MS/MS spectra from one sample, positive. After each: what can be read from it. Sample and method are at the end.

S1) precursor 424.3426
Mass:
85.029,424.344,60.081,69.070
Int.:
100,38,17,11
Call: The ion is C25H46NO4+. Class: Fatty Acyls. Retention time: 6.3 min.
Peak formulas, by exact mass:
60.081: C3H10N+
69.070: C5H9+
85.029: C4H5O2+
424.344: C25H46NO4+ (precursor)

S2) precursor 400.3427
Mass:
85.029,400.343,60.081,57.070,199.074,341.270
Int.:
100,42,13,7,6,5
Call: The ion is C23H46NO4+. Class: Fatty Acyls. Retention time: 6.5 min.
Peak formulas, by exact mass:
57.070: C4H9+
60.081: C3H10N+
85.029: C4H5O2+
341.270: C20H37O4+ loss of C3H9N
400.343: C23H46NO4+ (precursor)

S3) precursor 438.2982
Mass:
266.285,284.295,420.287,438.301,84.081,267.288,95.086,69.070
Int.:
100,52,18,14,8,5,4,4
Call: [M+H]+ of LPE O-16:1, C21H44NO6P; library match, given at the level the spectrum supports. Double-bond position and branching are not determined. Compound class: ether lysophosphatidylethanolamine. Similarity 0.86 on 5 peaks. Retention time: 6.3 min.
Peak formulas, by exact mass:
84.081: C5H10N+
95.086: C7H11+
266.285: C18H36N+ loss of C3H9O6P
284.295: C18H38NO+ loss of C3H7O5P
420.287: C21H43NO5P+ loss of H2O
438.301: C21H45NO6P+ (precursor)

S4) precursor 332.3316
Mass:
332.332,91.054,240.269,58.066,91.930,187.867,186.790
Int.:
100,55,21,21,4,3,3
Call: The ion is C23H42N+. Class: Benzene and substituted derivatives. Retention time: 6.6 min.
Peak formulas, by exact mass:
58.066: C3H8N+
91.054: C7H7+
240.269: C16H34N+ loss of C7H8
332.332: C23H42N+ (precursor)

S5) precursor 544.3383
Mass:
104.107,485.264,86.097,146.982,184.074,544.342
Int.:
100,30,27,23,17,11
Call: LPC 18:1, C26H52NO7P, [M+Na]+ (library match). Belongs to lysophosphatidylcholine. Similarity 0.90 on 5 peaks. Retention time: 6.4 min.
Peak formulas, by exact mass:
86.097: C5H12N+
104.107: C5H14NO+
146.982: C2H5NaO4P+
485.264: C23H43NaO7P+ loss of C3H9N
544.342: C26H52NNaO7P+ (precursor)

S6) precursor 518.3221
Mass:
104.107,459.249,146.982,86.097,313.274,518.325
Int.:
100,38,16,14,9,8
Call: [M+Na]+ of LPC 16:0, C24H50NO7P; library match, given at the level the spectrum supports. The spectrum gives chain length, not branching or attachment site. Retention time: 6.2 min.
Peak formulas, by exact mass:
86.097: C5H12N+
104.107: C5H14NO+
146.982: C2H5NaO4P+
313.274: C19H37O3+
459.249: C21H41NaO7P+ loss of C3H9N
518.325: C24H50NNaO7P+ (precursor)

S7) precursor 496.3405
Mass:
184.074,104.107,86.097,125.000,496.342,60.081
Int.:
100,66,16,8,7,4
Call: Lipid: LPC 16:0 (C24H50NO7P, [M+H]+). Retention time: 6.5 min.
Peak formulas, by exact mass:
60.081: C3H10N+
86.097: C5H12N+
104.107: C5H14NO+
125.000: C2H6O4P+
184.074: C5H15NO4P+
496.342: C24H51NO7P+ (precursor)

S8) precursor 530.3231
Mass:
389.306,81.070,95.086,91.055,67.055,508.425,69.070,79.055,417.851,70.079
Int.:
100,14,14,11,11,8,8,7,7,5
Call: lysophosphatidylethanolamine; LPE 22:4; C27H48NO7P; [M+H]+. Retention time: 6.3 min.
Peak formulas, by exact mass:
67.055: C5H7+
69.070: C5H9+
79.055: C6H7+
81.070: C6H9+
91.055: C7H7+
95.086: C7H11+
389.306: C25H41O3+ loss of C2H8NO4P

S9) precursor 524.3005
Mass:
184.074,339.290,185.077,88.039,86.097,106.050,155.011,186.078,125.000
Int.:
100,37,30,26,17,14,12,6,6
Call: [M+H]+ of LPS 18:1, C24H46NO9P. Retention time: 6.2 min.
Peak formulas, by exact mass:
86.097: C5H12N+
88.039: C3H6NO2+
106.050: C3H8NO3+
125.000: C2H6O4P+
155.011: C3H8O5P+
184.074: C5H15NO4P+
339.290: C21H39O3+ loss of C3H8NO6P

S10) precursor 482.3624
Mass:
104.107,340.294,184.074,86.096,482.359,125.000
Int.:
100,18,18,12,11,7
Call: C24H52NO6P, seen as [M+H]+: LPC O-16:0. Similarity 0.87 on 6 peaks. Retention time: 6.3 min.
Peak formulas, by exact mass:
86.096: C5H12N+
104.107: C5H14NO+
125.000: C2H6O4P+
184.074: C5H15NO4P+
482.359: C24H53NO6P+ (precursor)

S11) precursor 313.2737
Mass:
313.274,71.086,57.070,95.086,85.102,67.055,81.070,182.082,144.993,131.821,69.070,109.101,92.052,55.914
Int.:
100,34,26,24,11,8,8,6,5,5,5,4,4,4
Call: The ion is C19H37O3+. Class: Glycerolipids. Retention time: 6.5 min.
Peak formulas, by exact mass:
57.070: C4H9+
67.055: C5H7+
69.070: C5H9+
71.086: C5H11+
81.070: C6H9+
85.102: C6H13+
95.086: C7H11+
109.101: C8H13+
313.274: C19H37O3+ (precursor)

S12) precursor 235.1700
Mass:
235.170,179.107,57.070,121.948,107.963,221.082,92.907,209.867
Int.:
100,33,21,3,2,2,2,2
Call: Ion C15H23O2+, likely [M+H]+ of C15H22O2; structure open. Retention time: 6.2 min.
Peak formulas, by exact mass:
57.070: C4H9+ loss of C11H14O2
179.107: C11H15O2+ loss of C4H8
235.170: C15H23O2+ (precursor)
Candidates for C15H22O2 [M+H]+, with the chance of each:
3,5-Ditert-butyl-4-hydroxybenzaldehyde, CC(C)(C)c1cc(C=O)cc(C(C)(C)C)c1O, p=33%
3,5-Di-tert-butylsalicylaldehyde, CC(C)(C)c1cc(C=O)c(O)c(C(C)(C)C)c1, p=6%
not listed, p=61%

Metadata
Organism or sample type: Mus musculus
Acquired on: Q Exactive
This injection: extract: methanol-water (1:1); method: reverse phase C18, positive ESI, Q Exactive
Data set: ABX 3D Mouse Plates 1-16
Repository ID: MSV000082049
